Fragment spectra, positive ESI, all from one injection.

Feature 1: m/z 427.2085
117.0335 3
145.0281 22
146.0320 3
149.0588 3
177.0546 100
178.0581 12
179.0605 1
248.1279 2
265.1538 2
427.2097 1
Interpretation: C20H31N2O8+; most likely C20H30N2O8 as [M+H]+. No structure assigned. Class: Cinnamic acids and derivatives. It comes off at 0.8 min.
Assigned peaks: 145.0281 C9H5O2+; 177.0546 C10H9O3+; 427.2097 C20H31N2O8+ (precursor)
Structure candidates for C20H30N2O8 [M+H]+, most likely first: 0.21 COc1cc(C=CC(=O)NCCCCNCC(=O)C(O)C(O)C(O)CO)ccc1O (in silico); 0.79 not listed

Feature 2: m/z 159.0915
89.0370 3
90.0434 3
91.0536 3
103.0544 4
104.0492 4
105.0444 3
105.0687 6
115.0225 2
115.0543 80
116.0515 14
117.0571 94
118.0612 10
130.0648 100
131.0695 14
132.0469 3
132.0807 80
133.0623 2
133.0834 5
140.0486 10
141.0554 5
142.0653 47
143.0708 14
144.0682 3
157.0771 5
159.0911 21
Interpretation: C10H11N2+; most likely C10H10N2 as [M+H]+. No structure assigned. It comes off at 0.9 min.
Assigned peaks: 103.0544 C8H7+ (C2H4N2 lost); 104.0492 C7H6N+ (C3H5N lost); 115.0543 C9H7+ (CH4N2 lost); 117.0571 C8H7N+•; 130.0648 C9H8N+ (CH3N lost); 132.0807 C9H10N+ (HCN lost); 142.0653 C10H8N+ (NH3 lost); 159.0911 C10H11N2+ (precursor)
Structure candidates for C10H10N2 [M+H]+, most likely first: 0.39 1,2,3,4-tetrahydropyrrolo[2,3-b]indole, c1ccc2c3c([nH]c2c1)NCC3; 0.10 3-(aziridin-2-yl)-1H-indole, c1ccc2c(C3CN3)c[nH]c2c1; 0.06 2-(1H-indol-3-yl)ethanimine, N=CCc1c[nH]c2ccccc12; 0.45 not listed

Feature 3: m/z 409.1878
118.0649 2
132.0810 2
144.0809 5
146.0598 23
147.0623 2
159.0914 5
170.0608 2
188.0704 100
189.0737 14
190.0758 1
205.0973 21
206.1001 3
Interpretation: Composition C22H25N4O4+; not identified further. It comes off at 0.9 min.
Assigned peaks: 144.0809 C10H10N+; 146.0598 C9H8NO+; 159.0914 C10H11N2+; 188.0704 C11H10NO2+; 205.0973 C11H13N2O2+
Structure candidates for C11H12N2O2 [2M+H]+, most likely first: 0.30 Tryptophan, NC(Cc1c[nH]c2ccccc12)C(=O)O; 0.70 not listed

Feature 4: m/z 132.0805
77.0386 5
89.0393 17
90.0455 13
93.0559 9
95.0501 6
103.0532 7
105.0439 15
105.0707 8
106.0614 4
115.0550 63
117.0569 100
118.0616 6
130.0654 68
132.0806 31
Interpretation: Composition C9H10N+; not identified further. Possibly formed in the source. It comes off at 0.9 min.
Assigned peaks: 77.0386 C6H5+ (C3H5N lost); 89.0393 C7H5+ (C2H5N lost); 90.0455 C7H6+•; 103.0532 C8H7+ (CH3N lost); 105.0707 C8H9+ (HCN lost); 115.0550 C9H7+ (NH3 lost); 117.0569 C8H7N+•; 132.0806 C9H10N+ (precursor)

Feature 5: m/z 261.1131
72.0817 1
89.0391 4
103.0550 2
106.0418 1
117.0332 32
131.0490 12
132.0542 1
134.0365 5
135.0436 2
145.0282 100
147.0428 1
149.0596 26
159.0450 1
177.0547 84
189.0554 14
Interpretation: Composition C15H17O4+; not identified further. Class: Cinnamic acids and derivatives. It comes off at 1.1 min.
Assigned peaks: 89.0391 C7H5+ (C8H12O4 lost); 117.0332 C8H5O+ (C7H12O3 lost); 131.0490 C9H7O+ (C6H10O3 lost); 145.0282 C9H5O2+ (C6H12O2 lost); 149.0596 C9H9O2+ (C6H8O2 lost); 177.0547 C10H9O3+ (C5H8O lost); 189.0554 C11H9O3+ (C4H8O lost)
Structure candidates for C15H16O4 [M+H]+, most likely first: 0.09 COc1cc(C=CC(=O)OC2CC=CC2)ccc1O; 0.04 COc1cc(C=CC(=O)O)ccc1OC1CC=CC1; 0.87 not listed

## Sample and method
Source given for the study: food metagenome
Acquired on: maXis
Preparation in this study: Standard ethanol extraction; C18 reversed-phase UHPLC; Bruker maXis Impact QTOF, positive polarity data-dependent LC-MS/MS.
Study design: Global FoodOmics survey of fruit and vegetable metabolomes from many different foods, extracted with ethanol and profiled by untargeted LC-MS/MS. Each food item is a separate sample, with blanks and a standard mix as controls.
Extract: ethanol
Method: dilution 1x
Dataset: GFOP - Food - Plate16 fruit/veg
Tags: Global FoodOmics, GFOP, food, fruit, vegetable, metabolome
